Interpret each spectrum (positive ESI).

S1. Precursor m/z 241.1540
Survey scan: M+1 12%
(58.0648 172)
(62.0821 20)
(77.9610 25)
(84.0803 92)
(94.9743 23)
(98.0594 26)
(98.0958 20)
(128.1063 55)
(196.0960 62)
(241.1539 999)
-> The ion is C12H21N2O3+. Likely class: Carboxylic acids and derivatives. RT = 523 s Energy setting: 35.
Fragment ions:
  241.1539 = C12H21N2O3+ (precursor)
  196.0960 = C10H14NO3+ (C2H7N lost)
  128.1063 = C7H14NO+
  98.0958 = C6H12N+
  98.0594 = C5H8NO+
  84.0803 = C5H10N+
  58.0648 = C3H8N+
Candidates, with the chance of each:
  N,N-dimethyl-prolyl-proline, C[N+]1(C)CCCC1C(=O)N1CCCC1C(=O)O as [M]+ (0.30)
  CN(C)CCC=CC(=O)N1CCCC1C(=O)O as [M+H]+ (in silico) (0.03)
  not listed (0.67)

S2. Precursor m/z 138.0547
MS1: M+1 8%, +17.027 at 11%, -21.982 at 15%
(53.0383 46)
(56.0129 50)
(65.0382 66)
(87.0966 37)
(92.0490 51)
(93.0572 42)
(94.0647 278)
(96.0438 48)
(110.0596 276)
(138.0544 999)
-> The ion is C7H8NO2+. Likely class: Pyridines and derivatives. RT = 526 s Energy setting: 35.
Fragment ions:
  138.0544 = C7H8NO2+ (precursor)
  110.0596 = C6H8NO+ (CO lost)
  96.0438 = C5H6NO+ (C2H2O lost)
  94.0647 = C6H8N+ (CO2 lost)
  93.0572 = C6H7N+•
  92.0490 = C6H6N+ (CH2O2 lost)
  65.0382 = C5H5+ (C2H3NO2 lost)
  56.0129 = C2H2NO+ (C5H6O lost)
  53.0383 = C4H5+ (C3H3NO2 lost)

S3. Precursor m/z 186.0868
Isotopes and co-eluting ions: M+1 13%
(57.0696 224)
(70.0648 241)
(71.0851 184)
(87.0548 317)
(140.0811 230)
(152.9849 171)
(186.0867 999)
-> Best ion formula, uncertain: C7H12N3O3+. RT = 527 s Energy setting: 35.
Fragment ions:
  186.0867 = C7H12N3O3+ (precursor)
  140.0811 = C6H10N3O+ (CH2O2 lost)
  87.0548 = C3H7N2O+ (C4H5NO2 lost)
  71.0851 = C5H11+
  70.0648 = C4H8N+
  57.0696 = C4H9+

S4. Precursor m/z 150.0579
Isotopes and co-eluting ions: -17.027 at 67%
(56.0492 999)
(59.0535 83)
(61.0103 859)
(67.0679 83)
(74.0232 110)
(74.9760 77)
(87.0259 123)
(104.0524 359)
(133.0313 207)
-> C5H11NO2S, seen as [M+H]+. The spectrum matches Methionine, C(CSC)C(N)C(=O)O (MSI level 2). Belongs to Organic acids and derivatives / Carboxylic acids and derivatives. RT = 527 s Energy setting: 35.
Fragment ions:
  133.0313 = C5H9O2S+ (NH3 lost)
  104.0524 = C4H10NS+ (CH2O2 lost)
  87.0259 = C4H7S+ (CH5NO2 lost)
  74.0232 = C2H4NO2+ (C3H8S lost)
  61.0103 = C2H5S+ (C3H7NO2 lost)
  56.0492 = C3H6N+ (C2H6O2S lost)

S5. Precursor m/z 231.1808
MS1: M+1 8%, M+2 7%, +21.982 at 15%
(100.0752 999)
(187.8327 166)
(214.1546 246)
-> The ion is C10H23N4O2+. RT = 530 s Energy setting: 35.
Fragment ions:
  214.1546 = C10H20N3O2+ (NH3 lost)
  100.0752 = C5H10NO+

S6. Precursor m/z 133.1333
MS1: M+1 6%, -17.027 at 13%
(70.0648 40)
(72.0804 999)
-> The ion is C6H17N2O+. Likely class: Organonitrogen compounds. RT = 547 s Energy setting: 35.
Fragment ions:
  72.0804 = C4H10N+ (C2H7NO lost)
  70.0648 = C4H8N+ (C2H9NO lost)

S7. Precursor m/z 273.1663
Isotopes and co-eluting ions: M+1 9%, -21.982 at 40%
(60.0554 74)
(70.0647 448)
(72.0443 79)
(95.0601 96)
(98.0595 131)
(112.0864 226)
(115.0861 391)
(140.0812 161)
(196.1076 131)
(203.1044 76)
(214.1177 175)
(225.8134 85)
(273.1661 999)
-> Likely formula C10H20N6O3 ([M+H]+, ion C10H21N6O3+). Likely class: Carboxylic acids and derivatives. RT = 549 s Energy setting: 35.
Fragment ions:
  273.1661 = C10H21N6O3+ (precursor)
  214.1177 = C9H16N3O3+ (CH5N3 lost)
  196.1076 = C9H14N3O2+ (CH7N3O lost)
  140.0812 = C6H10N3O+
  115.0861 = C5H11N2O+
  112.0864 = C5H10N3+
  98.0595 = C5H8NO+
  95.0601 = C5H7N2+
  72.0443 = C3H6NO+
  70.0647 = C4H8N+

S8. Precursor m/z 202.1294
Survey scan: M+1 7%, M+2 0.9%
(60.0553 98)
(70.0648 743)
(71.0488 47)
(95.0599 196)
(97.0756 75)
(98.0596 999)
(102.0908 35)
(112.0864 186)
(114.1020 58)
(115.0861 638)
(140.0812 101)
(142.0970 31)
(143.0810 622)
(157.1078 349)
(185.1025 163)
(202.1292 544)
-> Likely formula C7H15N5O2 ([M+H]+, ion C7H16N5O2+). Likely class: Carboxylic acids and derivatives. RT = 549 s Energy setting: 35.
Fragment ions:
  202.1292 = C7H16N5O2+ (precursor)
  185.1025 = C7H13N4O2+ (NH3 lost)
  157.1078 = C6H13N4O+ (CH3NO lost)
  143.0810 = C6H11N2O2+ (CH5N3 lost)
  140.0812 = C6H10N3O+ (CH6N2O lost)
  115.0861 = C5H11N2O+ (C2H5N3O lost)
  114.1020 = C5H12N3+ (C2H4N2O2 lost)
  112.0864 = C5H10N3+ (C2H6N2O2 lost)
  98.0596 = C5H8NO+
  97.0756 = C5H9N2+
  95.0599 = C5H7N2+
  71.0488 = C4H7O+
  70.0648 = C4H8N+
Candidates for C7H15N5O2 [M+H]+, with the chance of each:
  NC(N)=NCCCC(N)C(=O)NC=O (in silico) (0.08)
  5-(diaminomethylideneamino)-2-formamidopentanamide, NC(=O)C(CCCN=C(N)N)NC=O (in silico) (0.07)
  2-(diaminomethylideneamino)-5-formamidopentanamide, NC(=O)C(CCCNC=O)N=C(N)N (0.03)
  not listed (0.82)

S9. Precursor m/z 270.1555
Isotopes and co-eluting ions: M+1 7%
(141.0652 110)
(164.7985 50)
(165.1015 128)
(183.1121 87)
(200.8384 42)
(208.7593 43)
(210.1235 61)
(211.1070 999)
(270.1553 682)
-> Likely formula C11H19N5O3 ([M+H]+, ion C11H20N5O3+). Likely class: Carboxylic acids and derivatives. RT = 550 s Energy setting: 35.
Fragment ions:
  270.1553 = C11H20N5O3+ (precursor)
  211.1070 = C10H15N2O3+ (CH5N3 lost)
  210.1235 = C10H16N3O2+ (CH4N2O lost)
  183.1121 = C9H15N2O2+ (C2H5N3O lost)
  165.1015 = C9H13N2O+
  141.0652 = C6H9N2O2+
Candidates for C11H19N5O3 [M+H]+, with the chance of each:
  N=C(N)NCCCC1NC(=O)C2CC(O)CN2C1=O (in silico) (0.15)
  NC(N)=NCCCC1NC2CCC(C(=O)O)N2C1=O (in silico) (0.03)
  not listed (0.82)

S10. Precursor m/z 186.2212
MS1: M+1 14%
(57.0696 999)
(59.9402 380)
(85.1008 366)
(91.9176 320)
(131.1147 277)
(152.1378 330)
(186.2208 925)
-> The ion is C12H28N+. Likely class: Organonitrogen compounds. RT = 551 s Energy setting: 35.
Fragment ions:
  186.2208 = C12H28N+ (precursor)
  85.1008 = C6H13+
  57.0696 = C4H9+

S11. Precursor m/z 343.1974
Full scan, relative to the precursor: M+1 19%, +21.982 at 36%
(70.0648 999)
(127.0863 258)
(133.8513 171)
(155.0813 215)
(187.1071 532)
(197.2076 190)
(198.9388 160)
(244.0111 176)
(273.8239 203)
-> Likely formula C15H26N4O5 ([M+H]+, ion C15H27N4O5+). Likely class: Polypeptides. RT = 553 s Energy setting: 35.
Fragment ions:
  187.1071 = C8H15N2O3+
  155.0813 = C7H11N2O2+
  127.0863 = C6H11N2O+
  70.0648 = C4H8N+
Candidates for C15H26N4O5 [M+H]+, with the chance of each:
  CC(NC(=O)C1CCCN1C(=O)CNC(=O)C(N)C(C)C)C(=O)O (in silico) (0.23)
  not listed (0.77)

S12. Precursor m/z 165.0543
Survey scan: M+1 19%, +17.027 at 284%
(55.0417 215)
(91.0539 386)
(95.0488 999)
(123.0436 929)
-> The ion is C9H9O3+. RT = 554 s Energy setting: 35.
Fragment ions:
  123.0436 = C7H7O2+ (C2H2O lost)
  95.0488 = C6H7O+ (C3H2O2 lost)
  91.0539 = C7H7+ (C2H2O3 lost)

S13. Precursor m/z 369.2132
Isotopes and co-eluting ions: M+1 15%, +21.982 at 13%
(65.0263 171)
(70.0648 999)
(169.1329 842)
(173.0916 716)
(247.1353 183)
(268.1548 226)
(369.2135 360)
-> Likely formula C17H28N4O5 ([M+H]+, ion C17H29N4O5+). Likely class: Polypeptides. RT = 555 s Energy setting: 35.
Fragment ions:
  369.2135 = C17H29N4O5+ (precursor)
  173.0916 = C7H13N2O3+
  169.1329 = C9H17N2O+
  70.0648 = C4H8N+
  65.0263 = C4H3N+•
Candidates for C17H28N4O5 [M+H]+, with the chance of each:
  CC(C)C(NC(=O)C1CCCN1)C(=O)N1CCCC1C(=O)NCC(=O)O (in silico) (0.15)
  not listed (0.85)

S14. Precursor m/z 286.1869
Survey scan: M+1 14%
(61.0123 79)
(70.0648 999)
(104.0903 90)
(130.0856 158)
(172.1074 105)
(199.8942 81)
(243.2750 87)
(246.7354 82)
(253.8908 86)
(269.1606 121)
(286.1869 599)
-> Likely formula C12H23N5O3 ([M+H]+, ion C12H24N5O3+). Likely class: Carboxylic acids and derivatives. RT = 570 s Energy setting: 35.
Fragment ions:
  286.1869 = C12H24N5O3+ (precursor)
  269.1606 = C12H21N4O3+ (NH3 lost)
  172.1074 = C7H14N3O2+
  130.0856 = C6H12NO2+
  70.0648 = C4H8N+

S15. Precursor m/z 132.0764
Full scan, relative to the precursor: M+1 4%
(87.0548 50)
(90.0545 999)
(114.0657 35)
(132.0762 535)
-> Creatine, C4H9N3O2, [M+H]+, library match (level 2). SMILES CN(CC(=O)O)C(=N)N. Belongs to Carboxylic acids and derivatives. RT = 589 s Energy setting: 35.
Fragment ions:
  132.0762 = C4H10N3O2+ (precursor)
  114.0657 = C4H8N3O+ (H2O lost)
  90.0545 = C3H8NO2+ (CH2N2 lost)
  87.0548 = C3H7N2O+ (CH3NO lost)

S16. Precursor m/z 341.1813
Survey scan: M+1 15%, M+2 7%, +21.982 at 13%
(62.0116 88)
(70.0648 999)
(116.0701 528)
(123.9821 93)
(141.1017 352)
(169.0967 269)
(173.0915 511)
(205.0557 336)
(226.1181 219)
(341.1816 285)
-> Likely formula C15H24N4O5 ([M+H]+, ion C15H25N4O5+). Likely class: Polypeptides. RT = 589 s Energy setting: 35.
Fragment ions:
  341.1816 = C15H25N4O5+ (precursor)
  226.1181 = C10H16N3O3+
  205.0557 = C5H9N4O5+
  173.0915 = C7H13N2O3+
  169.0967 = C8H13N2O2+
  141.1017 = C7H13N2O+
  116.0701 = C5H10NO2+
  70.0648 = C4H8N+
Candidates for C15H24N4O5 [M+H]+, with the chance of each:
  CC(NC(=O)C1CCCN1)C(=O)NCC(=O)N1CCCC1C(=O)O (in silico) (0.23)
  not listed (0.77)

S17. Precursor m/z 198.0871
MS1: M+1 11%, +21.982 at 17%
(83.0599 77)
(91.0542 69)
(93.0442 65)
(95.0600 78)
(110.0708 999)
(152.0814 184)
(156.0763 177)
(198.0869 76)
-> C8H11N3O3, seen as [M+H]+. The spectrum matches N-Acetylhistidine, C(Cc1c[nH]cn1)(NC(C)=O)C(=O)O (MSI level 2). Belongs to Carboxylic acids and derivatives. RT = 592 s Energy setting: 35.
Fragment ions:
  198.0869 = C8H12N3O3+ (precursor)
  156.0763 = C6H10N3O2+ (C2H2O lost)
  152.0814 = C7H10N3O+ (CH2O2 lost)
  110.0708 = C5H8N3+ histidine immonium
  95.0600 = C5H7N2+
  93.0442 = C5H5N2+
  83.0599 = C4H7N2+

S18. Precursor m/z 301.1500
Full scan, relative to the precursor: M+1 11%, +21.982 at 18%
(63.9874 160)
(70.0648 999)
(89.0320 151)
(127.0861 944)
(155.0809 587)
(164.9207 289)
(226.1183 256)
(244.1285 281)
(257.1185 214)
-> Likely formula C12H20N4O5 ([M+H]+, ion C12H21N4O5+). Likely class: Polypeptides. RT = 604 s Energy setting: 35.
Fragment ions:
  244.1285 = C10H18N3O4+ (C2H3NO lost)
  226.1183 = C10H16N3O3+ (C2H5NO2 lost)
  155.0809 = C7H11N2O2+
  127.0861 = C6H11N2O+
  70.0648 = C4H8N+
Candidates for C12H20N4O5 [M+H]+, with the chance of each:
  CC(NC(=O)C1CCCN1C(=O)CN)C(=O)NCC(=O)O (in silico) (0.14)
  not listed (0.86)

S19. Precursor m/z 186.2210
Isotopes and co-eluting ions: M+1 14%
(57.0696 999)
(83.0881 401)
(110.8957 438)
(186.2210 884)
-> The ion is C12H28N+. Likely class: Organonitrogen compounds. RT = 608 s Energy setting: 35.
Fragment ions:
  186.2210 = C12H28N+ (precursor)
  57.0696 = C4H9+

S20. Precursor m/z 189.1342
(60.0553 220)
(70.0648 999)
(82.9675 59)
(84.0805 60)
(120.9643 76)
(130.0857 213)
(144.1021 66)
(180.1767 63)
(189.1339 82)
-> Likely formula C7H16N4O2 ([M+H]+, ion C7H17N4O2+). Likely class: Carboxylic acids and derivatives. RT = 611 s Energy setting: 35.
Fragment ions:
  189.1339 = C7H17N4O2+ (precursor)
  130.0857 = C6H12NO2+ (CH5N3 lost)
  84.0805 = C5H10N+
  70.0648 = C4H8N+
Candidates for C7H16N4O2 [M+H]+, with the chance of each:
  Arginine methyl ester, COC(=O)C(N)CCCN=C(N)N (0.22)
  not listed (0.78)

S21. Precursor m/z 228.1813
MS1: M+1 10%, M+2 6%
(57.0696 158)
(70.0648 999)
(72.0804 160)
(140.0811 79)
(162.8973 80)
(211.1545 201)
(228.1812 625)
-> Likely formula C10H21N5O ([M+H]+, ion C10H22N5O+). Likely class: Carboxylic acids and derivatives. RT = 620 s Energy setting: 35.
Fragment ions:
  228.1812 = C10H22N5O+ (precursor)
  211.1545 = C10H19N4O+ (NH3 lost)
  140.0811 = C6H10N3O+ (C4H12N2 lost)
  72.0804 = C4H10N+
  70.0648 = C4H8N+
  57.0696 = C4H9+
Candidates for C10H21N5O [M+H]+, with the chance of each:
  N=C(N)NCCCCNC(=O)C1CCCN1 (in silico) (0.16)
  not listed (0.84)

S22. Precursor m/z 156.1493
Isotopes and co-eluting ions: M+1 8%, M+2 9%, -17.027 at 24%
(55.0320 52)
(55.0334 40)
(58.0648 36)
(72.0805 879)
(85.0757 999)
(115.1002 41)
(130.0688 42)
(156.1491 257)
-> Likely formula C8H17N3 ([M+H]+, ion C8H18N3+). RT = 627 s Energy setting: 35.
Fragment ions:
  156.1491 = C8H18N3+ (precursor)
  85.0757 = C4H9N2+ (C4H9N lost)
  72.0805 = C4H10N+ (C4H8N2 lost)

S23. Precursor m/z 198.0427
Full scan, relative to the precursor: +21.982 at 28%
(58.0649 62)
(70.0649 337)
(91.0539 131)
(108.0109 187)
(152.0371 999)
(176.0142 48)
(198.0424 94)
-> Likely formula C5H11NO5S ([M+H]+, ion C5H12NO5S+). Likely class: Carboxylic acids and derivatives. RT = 629 s Energy setting: 35.
Fragment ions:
  198.0424 = C5H12NO5S+ (precursor)
  152.0371 = C4H10NO3S+ (CH2O2 lost)
  108.0109 = C2H6NO2S+ (C3H6O3 lost)
  70.0649 = C4H8N+
  58.0649 = C3H8N+
Candidates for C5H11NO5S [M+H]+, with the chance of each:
  Tauropine, CC(NCCS(=O)(=O)O)C(=O)O (0.49)
  not listed (0.51)

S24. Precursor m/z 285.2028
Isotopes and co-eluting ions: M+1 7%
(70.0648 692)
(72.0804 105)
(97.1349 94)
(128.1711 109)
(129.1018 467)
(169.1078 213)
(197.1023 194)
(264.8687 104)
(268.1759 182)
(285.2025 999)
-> Likely formula C12H24N6O2 ([M+H]+, ion C12H25N6O2+). Likely class: Carboxylic acids and derivatives. RT = 645 s Energy setting: 35.
Fragment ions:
  285.2025 = C12H25N6O2+ (precursor)
  268.1759 = C12H22N5O2+ (NH3 lost)
  197.1023 = C8H13N4O2+ (C4H12N2 lost)
  169.1078 = C7H13N4O+
  129.1018 = C6H13N2O+
  72.0804 = C4H10N+
  70.0648 = C4H8N+
Candidates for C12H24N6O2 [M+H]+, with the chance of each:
  NC(N)=NCCCC(N)C(=O)NCC(=O)N1CCCC1 (in silico) (0.22)
  not listed (0.78)

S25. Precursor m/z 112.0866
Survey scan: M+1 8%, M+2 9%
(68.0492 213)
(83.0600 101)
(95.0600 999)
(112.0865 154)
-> Level 2: Histamine | C5H9N3 | [M+H]+ | NCCc1c[nH]cn1. Compound class: Organonitrogen compounds. RT = 647 s Energy setting: 35.
Fragment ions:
  112.0865 = C5H10N3+ (precursor)
  95.0600 = C5H7N2+ (NH3 lost)
  83.0600 = C4H7N2+ (CH3N lost)
  68.0492 = C4H6N+ (CH4N2 lost)

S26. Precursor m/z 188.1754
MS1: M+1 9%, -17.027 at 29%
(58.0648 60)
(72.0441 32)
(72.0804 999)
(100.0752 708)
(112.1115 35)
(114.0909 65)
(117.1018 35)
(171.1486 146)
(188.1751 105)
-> [M+H]+, C9H21N3O, CC(=O)NCCCNCCCCN, N1-Acetylspermidine [level 2]. Compound class: Organic acids and derivatives > Carboximidic acids and derivatives. RT = 650 s Energy setting: 35.
Fragment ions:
  188.1751 = C9H22N3O+ (precursor)
  171.1486 = C9H19N2O+ (NH3 lost)
  117.1018 = C5H13N2O+ (C4H9N lost)
  114.0909 = C6H12NO+ (C3H10N2 lost)
  112.1115 = C7H14N+ (C2H8N2O lost)
  100.0752 = C5H10NO+ (C4H12N2 lost)
  72.0804 = C4H10N+
  72.0441 = C3H6NO+
  58.0648 = C3H8N+

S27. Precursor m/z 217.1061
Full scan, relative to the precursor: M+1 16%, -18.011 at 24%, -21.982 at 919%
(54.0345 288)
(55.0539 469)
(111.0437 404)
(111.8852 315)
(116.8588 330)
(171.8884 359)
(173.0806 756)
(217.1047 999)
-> The ion is C10H17O5+. Possibly formed in the source. RT = 682 s Energy setting: 35.
Fragment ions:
  217.1047 = C10H17O5+ (precursor)
  173.0806 = C8H13O4+ (C2H4O lost)
  111.0437 = C6H7O2+
  55.0539 = C4H7+

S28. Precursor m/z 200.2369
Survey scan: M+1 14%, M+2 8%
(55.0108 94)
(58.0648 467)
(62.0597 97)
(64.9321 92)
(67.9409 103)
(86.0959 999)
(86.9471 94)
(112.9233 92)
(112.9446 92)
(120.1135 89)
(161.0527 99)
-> The ion is C13H30N+. Likely class: Organonitrogen compounds. RT = 707 s Energy setting: 35.
Fragment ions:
  86.0959 = C5H12N+
  58.0648 = C3H8N+
Candidates, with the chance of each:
  1-Aminotridecane, CCCCCCCCCCCCCN as [M+H]+ (0.11)
  Tributylmethylammonium, CCCC[N+](C)(CCCC)CCCC as [M]+ (0.05)
  11-methyldodecan-1-amine, CC(C)CCCCCCCCCCN as [M+H]+ (0.04)
  not listed (0.80)

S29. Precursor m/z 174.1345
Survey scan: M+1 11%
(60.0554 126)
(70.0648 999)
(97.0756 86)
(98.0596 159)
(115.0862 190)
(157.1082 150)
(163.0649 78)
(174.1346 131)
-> Likely formula C6H15N5O ([M+H]+, ion C6H16N5O+). RT = 715 s Energy setting: 35.
Fragment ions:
  174.1346 = C6H16N5O+ (precursor)
  157.1082 = C6H13N4O+ (NH3 lost)
  115.0862 = C5H11N2O+ (CH5N3 lost)
  97.0756 = C5H9N2+ (CH7N3O lost)
  70.0648 = C4H8N+
Candidates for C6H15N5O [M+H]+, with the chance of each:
  2-amino-5-carbamimidamidopentanimidic acid, N=C(N)NCCCC(N)C(N)=O (0.44)
  not listed (0.56)

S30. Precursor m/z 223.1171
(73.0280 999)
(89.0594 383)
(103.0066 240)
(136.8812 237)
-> The ion is C9H19O6+. RT = 727 s Energy setting: 35.
Fragment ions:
  89.0594 = C4H9O2+
  73.0280 = C3H5O2+

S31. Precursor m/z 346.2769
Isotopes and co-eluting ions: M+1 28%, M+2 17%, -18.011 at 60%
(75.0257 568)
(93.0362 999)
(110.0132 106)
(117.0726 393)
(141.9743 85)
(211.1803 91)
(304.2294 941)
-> Ion C19H40NO2S+; neutral C19H39NO2S, RDBE 1; structure open. RT = 801 s Energy setting: 35.
Fragment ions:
  304.2294 = C16H34NO2S+ (C3H6 lost)
  117.0726 = C6H13S+
  93.0362 = C3H9OS+
  75.0257 = C3H7S+

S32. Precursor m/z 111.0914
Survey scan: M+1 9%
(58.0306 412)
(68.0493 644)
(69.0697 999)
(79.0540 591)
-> The ion is C6H11N2+. RT = 803 s Energy setting: 35.
Fragment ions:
  69.0697 = C5H9+ (CH2N2 lost)
  68.0493 = C4H6N+ (C2H5N lost)

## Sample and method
Organism: Homo sapiens
Acquired on: Obitrap ID-X Tribrid
Study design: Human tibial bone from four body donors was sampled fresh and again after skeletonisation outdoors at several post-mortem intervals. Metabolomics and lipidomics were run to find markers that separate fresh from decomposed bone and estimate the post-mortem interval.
Sample metadata: decomposition stage: Fresh; time: 2-10 days (fresh, pre-placement); clinical group: deceased body donor; material: tibial bone; method: HILIC, positive ESI, metabolomics
Project: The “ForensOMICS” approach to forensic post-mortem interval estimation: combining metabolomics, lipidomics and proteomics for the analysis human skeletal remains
